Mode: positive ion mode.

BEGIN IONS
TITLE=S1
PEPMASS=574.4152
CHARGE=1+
57.0314 59
57.0342 184 C3H5O+
59.0467 65
59.0497 322 C3H7O+
73.0280 193 C3H5O2+
73.0651 60 C4H9O+
75.0437 390 C3H7O2+
87.0440 80 C4H7O2+
89.0591 142 C4H9O2+
91.0388 73 C3H7O3+
97.0646 151 C6H9O+
99.0801 226 C6H11O+
101.0958 45 C6H13O+
103.0750 232 C5H11O2+
113.0592 274 C6H9O2+
115.0750 736 C6H11O2+
117.0907 508 C6H13O2+
133.0856 999 C6H13O3+
147.1014 87 C7H15O3+
161.1170 73 C8H17O3+
173.1170 606 C9H17O3+
175.1325 81 C9H19O3+
191.1273 312 C9H19O4+
231.1589 70 C12H23O4+
249.1683 126 C12H25O5+
307.2104 61 C15H31O6+
END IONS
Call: Ion C27H60NO11+, likely [M+NH4]+ of C27H56O11; structure open. Retention 6.5 min.

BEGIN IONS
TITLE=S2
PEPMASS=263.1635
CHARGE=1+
199.1475 89 C15H19+ loss of CH2O2 + H2O
203.1055 19 C13H15O2+ loss of C3H8O
203.1426 20 C14H19O+ loss of C2H4O2
217.1217 18 C14H17O2+ loss of C2H6O
217.1580 435 C15H21O+ loss of CH2O2
231.1004 21
245.1160 26
245.1525 61 C16H21O2+ loss of H2O
263.1621 999 C16H23O3+ precursor
END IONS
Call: Ion formula C16H23O3+; adduct and structure open. Retention 6.6 min.

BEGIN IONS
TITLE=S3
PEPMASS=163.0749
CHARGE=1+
105.0332 359 C7H5O+ loss of C3H6O
107.0852 31 C8H11+ loss of C2O2
117.0699 16 C9H9+ loss of CH2O2
121.0646 17 C8H9O+ loss of C2H2O
121.1008 24
135.0803 46 C9H11O+ loss of CO
135.1169 18
139.9819 33
145.0647 43 C10H9O+ loss of H2O
145.1007 28
163.0742 999 C10H11O2+ precursor
END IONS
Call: Ion formula C10H11O2+; adduct and structure open. Retention 6.7 min.

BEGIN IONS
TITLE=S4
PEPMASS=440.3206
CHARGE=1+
59.0494 539 C3H7O+
97.0644 105 C6H9O+
115.0748 999 C6H11O2+
117.0904 773 C6H13O2+
123.1158 55 C9H15+
133.0846 44 C6H13O3+
175.1322 189 C9H19O3+
END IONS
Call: Ion C21H46NO8+, likely [M+NH4]+ of C21H42O8; structure open. Likely class: Organooxygen compounds. Retention 6.7 min.
Structure candidates for C21H42O8 [M+NH4]+, most likely first: CC(O)COC(C)COC(C)COC(C)COC(C)COC(C)COCC1CO1 (in silico), p=0.10; CC(=O)COC(C)COC(C)COC(C)COC(C)COC(C)COC(C)CO (in silico), p=0.03; not listed, p=0.87

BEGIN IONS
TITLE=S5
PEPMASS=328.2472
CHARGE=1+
95.0856 55
98.0965 40
123.0799 90 C8H11O+
135.1169 51 C10H15+
140.1067 227 C8H14NO+
141.0906 263
158.1171 999 C8H16NO2+
176.1275 443 C8H18NO3+
180.0809 51
311.2201 136
328.2499 713 C18H34NO4+ precursor
END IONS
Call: C18H33NO4, [M+H]+: CC(C)CC1NC(=O)CCCCCCCC(C)OC(=O)CC1O or an isomer (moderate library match). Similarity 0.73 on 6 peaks. Retention 6.7 min.

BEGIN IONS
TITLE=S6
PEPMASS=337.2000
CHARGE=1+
99.0800 39 C6H11O+
127.0751 275 C7H11O2+
165.1271 16 C11H17O+
181.1222 20 C11H17O2+
205.1216 12 C13H17O2+
212.1179 37
231.1375 30 C15H19O2+
245.1896 24 C17H25O+ loss of C2H4O4
247.1324 17 C15H19O3+ loss of C4H10O2
273.1847 42 C18H25O2+ loss of CH2O2 + H2O
291.1952 38 C18H27O3+ loss of CH2O2
301.1786 40 C19H25O3+ loss of 2 H2O
309.2050 14 C18H29O4+ loss of CO
319.1889 49 C19H27O4+ loss of H2O
337.2001 999 C19H29O5+ precursor
END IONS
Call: Ion formula probably C19H29O5+. Retention 6.8 min.

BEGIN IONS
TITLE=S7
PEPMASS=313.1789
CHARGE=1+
159.0802 152 C11H11O+
185.0957 407 C13H13O+
186.0990 29
197.0957 29 C14H13O+
211.1114 26 C15H15O+
267.1739 109 C19H23O+ loss of CH2O2
313.1786 999 C20H25O3+ precursor
END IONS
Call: Ion formula C20H25O3+; adduct and structure open. Likely class: Prenol lipids. Retention 7.0 min.

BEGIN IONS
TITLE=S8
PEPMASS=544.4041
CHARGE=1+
59.0467 124
59.0497 539 C3H7O+
87.0440 42 C4H7O2+
101.0592 127 C5H9O2+
103.0749 999 C5H11O2+
115.0748 91 C6H11O2+
117.0905 446 C6H13O2+
161.1167 375 C8H17O3+
175.1324 105 C9H19O3+
219.1583 113 C11H23O4+
END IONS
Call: Ion C26H58NO10+, likely [M+NH4]+ of C26H54O10; structure open. Retention 7.2 min.

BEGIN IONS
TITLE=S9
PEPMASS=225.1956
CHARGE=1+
100.1117 109 C6H14N+
143.1176 19 C7H15N2O+ loss of C6H10
225.1957 999 C13H25N2O+ precursor
END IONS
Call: Dicyclohexylurea, O=C(NC1CCCCC1)NC1CCCCC1; C13H24N2O, [M+H]+. No standard was run. Retention 7.5 min.
Structure candidates for C13H24N2O [M+H]+, most likely first: Dicyclohexylurea, O=C(NC1CCCCC1)NC1CCCCC1, p=0.94; not listed, p=0.06

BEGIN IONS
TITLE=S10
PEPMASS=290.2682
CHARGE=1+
74.0597 10 C3H8NO+
118.0855 7 C5H12NO2+
122.0809 32 C4H12NO3+
242.2472 117 C15H32NO+ loss of CH4O2
272.2581 10 C16H34NO2+ loss of H2O
290.2685 999 C16H36NO3+ precursor
END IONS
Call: Ion C16H36NO3+, likely [M+H]+ of C16H35NO3; structure open. Retention 7.5 min.

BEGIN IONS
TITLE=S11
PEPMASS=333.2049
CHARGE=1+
95.0853 20 C7H11+
107.0852 67 C8H11+
133.1006 24 C10H13+
135.0801 20 C9H11O+
145.1011 19 C11H13+
159.1163 38 C12H15+
161.1319 28 C12H17+
171.1169 19 C13H15+
173.1320 375 C13H17+
185.1322 22 C14H17+
189.1633 97 C14H21+
191.1051 21 C12H15O2+
199.1478 43 C15H19+
201.1637 24 C15H21+
203.1065 25 C13H15O2+
205.1215 22 C13H17O2+
217.1226 34
217.1582 68 C15H21O+
219.1377 40 C14H19O2+
231.1367 25 C15H19O2+
241.1945 114 C18H25+ loss of C2H4O4
243.2104 43 C18H27+ loss of C2H2O4
245.1530 24 C16H21O2+ loss of C4H8O2
247.1677 18 C16H23O2+ loss of C4H6O2
259.2052 94 C18H27O+ loss of C2H2O3
263.1633 39 C16H23O3+ loss of C4H6O
269.1891 94 C19H25O+ loss of CH2O2 + H2O
273.1470 34 C17H21O3+ loss of C3H8O
275.1623 19 C17H23O3+ loss of C3H6O
287.1998 370 C19H27O2+ loss of CH2O2
289.2157 18 C19H29O2+ loss of CO2
301.1410 17
305.2098 18 C19H29O3+ loss of CO
315.1588 20
315.1942 126 C20H27O3+ loss of H2O
333.2035 999 C20H29O4+ precursor
END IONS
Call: Ion formula C20H29O4+; adduct and structure open. Retention 7.5 min.

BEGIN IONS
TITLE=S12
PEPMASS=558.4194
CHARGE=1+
59.0487 691 C3H7O+
99.0798 48 C6H11O+
115.0748 97 C6H11O2+
117.0905 999 C6H13O2+
175.1323 266 C9H19O3+
233.1791 76
END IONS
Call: PPG (9), CC(O)COC(C)COC(C)COC(C)COC(C)COC(C)COC(C)COC(C)COC(C)CO; C27H56O10, [M+NH4]+. No standard was run. Retention 7.8 min.
Structure candidates for C27H56O10 [M+NH4]+, most likely first: PPG (9), CC(O)COC(C)COC(C)COC(C)COC(C)COC(C)COC(C)COC(C)COC(C)CO, p=0.95; not listed, p=0.05

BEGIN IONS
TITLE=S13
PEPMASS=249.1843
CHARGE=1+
109.0645 75 C7H9O+
161.0958 100 C11H13O+ loss of C5H12O
189.1634 40 C14H21+ loss of C2H4O2
191.1427 49 C13H19O+ loss of C3H6O
231.1739 999 C16H23O+ loss of H2O
249.1842 853 C16H25O2+ precursor
END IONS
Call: Ion formula C16H25O2+; adduct and structure open. Retention 8.0 min.

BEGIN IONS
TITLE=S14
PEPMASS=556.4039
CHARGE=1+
59.0469 140
59.0499 396 C3H7O+
97.0643 131 C6H9O+
99.0801 48 C6H11O+
115.0749 999 C6H11O2+
117.0906 641 C6H13O2+
173.1171 41 C9H17O3+
175.1324 164 C9H19O3+
233.1730 60 C12H25O4+
END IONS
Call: Ion C27H58NO10+, likely [M+NH4]+ of C27H54O10; structure open. Retention 8.1 min.

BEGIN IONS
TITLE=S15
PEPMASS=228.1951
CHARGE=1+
67.0539 52 C5H7+
69.0696 69 C5H9+
81.0696 180 C6H9+
83.0852 247 C6H11+
93.0696 61 C7H9+
95.0852 579 C7H11+
97.0645 71 C6H9O+
97.1008 234 C7H13+
107.0852 51 C8H11+
109.1009 539 C8H13+
111.0801 112 C7H11O+
111.1165 45 C8H15+
119.0853 128 C9H11+
121.1011 57 C9H13+
123.0803 47 C8H11O+
123.1165 72 C9H15+
129.0907 74 C7H13O2+ loss of C6H13N
133.1010 199 C10H13+ loss of C3H13NO2
135.1164 63 C10H15+ loss of C3H11NO2
137.0958 97
141.0903 53 C8H13O2+ loss of C5H13N
147.1167 116 C11H15+ loss of C2H11NO2
149.1323 101 C11H17+ loss of C2H9NO2
151.1115 63 C10H15O+ loss of C3H11NO
151.1480 154 C11H19+ loss of C2H7NO2
165.1640 43 C12H21+ loss of CH5NO2
175.1479 999 C13H19+ loss of 2 H2O + NH3
193.1584 534 C13H21O+ loss of H2O + NH3
210.1848 540 C13H24NO+ loss of H2O
211.1689 180 C13H23O2+ loss of NH3
228.1957 425 C13H26NO2+ precursor
END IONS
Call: Ion formula C13H26NO2+; adduct and structure open. Likely class: Fatty Acyls. Retention 8.2 min.

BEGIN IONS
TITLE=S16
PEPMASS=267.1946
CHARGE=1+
71.0851 53
81.0693 24 C6H9+
83.0850 22 C6H11+
93.0694 29 C7H9+
95.0487 17
95.0850 42 C7H11+
97.0644 18 C6H9O+
99.0799 93 C6H11O+
107.0851 21 C8H11+
109.1006 43 C8H13+
111.0799 32 C7H11O+
119.0851 28 C9H11+
121.1007 36 C9H13+
123.1165 22 C9H15+
133.1006 68 C10H13+
135.0799 27 C9H11O+
135.1162 33 C10H15+
137.0955 73 C9H13O+
147.1165 45 C11H15+
149.0957 23 C10H13O+
149.1323 20 C11H17+
151.1113 390 C10H15O+
161.1322 21 C12H17+
165.1269 24 C11H17O+
167.1062 26
203.1789 73 C15H23+ loss of CH2O2 + H2O
221.1895 54 C15H25O+ loss of CH2O2
225.1273 26
231.1735 52 C16H23O+ loss of 2 H2O
239.1057 23
239.1425 18
239.1994 39
249.0916 18
249.1497 28
249.1841 354 C16H25O2+ loss of H2O
267.1944 999 C16H27O3+ precursor
END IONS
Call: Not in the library, but it fragments like FA 18:2;O offset by -30.0470 = -C2H6. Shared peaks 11, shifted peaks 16. Ion C16H27O3+, neutral C16H26O3. The formula is firmer than the structure. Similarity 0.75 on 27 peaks. Retention 8.2 min.

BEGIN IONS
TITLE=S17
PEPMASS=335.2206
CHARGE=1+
95.0850 17 C7H11+
99.0436 37 C5H7O2+
105.0328 19 C7H5O+
109.1007 25 C8H13+
123.1163 17 C9H15+
133.1009 96 C10H13+
145.1012 17 C11H13+
149.0959 17 C10H13O+
151.1114 55 C10H15O+
153.0909 21 C9H13O2+
159.1163 19 C12H15+
161.1319 17 C12H17+
173.1331 18
175.1478 28 C13H19+
179.1062 183 C11H15O2+
197.1308 18
201.1633 54 C15H21+
205.1221 23 C13H17O2+
207.1372 20 C13H19O2+
219.1380 16 C14H19O2+
227.0911 23
233.1526 20 C15H21O2+
235.1323 18 C14H19O3+
241.1942 17 C18H25+ loss of C2H6O4
243.1005 34
243.2099 72 C18H27+ loss of C2H4O4
253.1947 39 C19H25+ loss of CH6O4
271.2050 188 C19H27O+ loss of CH2O2 + H2O
275.1622 21
277.1431 20 C16H21O4+ loss of C4H10
289.2155 226 C19H29O2+ loss of CH2O2
299.2001 26 C20H27O2+ loss of 2 H2O
317.1741 17
317.2097 149 C20H29O3+ loss of H2O
317.2449 19
335.2195 999 C20H31O4+ precursor
END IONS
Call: Ion formula C20H31O4+; adduct and structure open. Retention 8.3 min.

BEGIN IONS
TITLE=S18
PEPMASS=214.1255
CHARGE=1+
71.0851 74 C5H11+
102.0003 728 C3H4NOS+
214.1254 999 C11H20NOS+ precursor
END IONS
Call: Octhilinone, CCCCCCCCn1sccc1=O; C11H19NOS, [M+H]+. No standard was run. Retention 8.3 min.
Structure candidates for C11H19NOS [M+H]+, most likely first: Octhilinone, CCCCCCCCn1sccc1=O, p=0.97; not listed, p=0.03

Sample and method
Source given for the study: environmental samples
Instrument: LTQ Orbitrap Elite
Material: sea spray aerosol on filter
Title: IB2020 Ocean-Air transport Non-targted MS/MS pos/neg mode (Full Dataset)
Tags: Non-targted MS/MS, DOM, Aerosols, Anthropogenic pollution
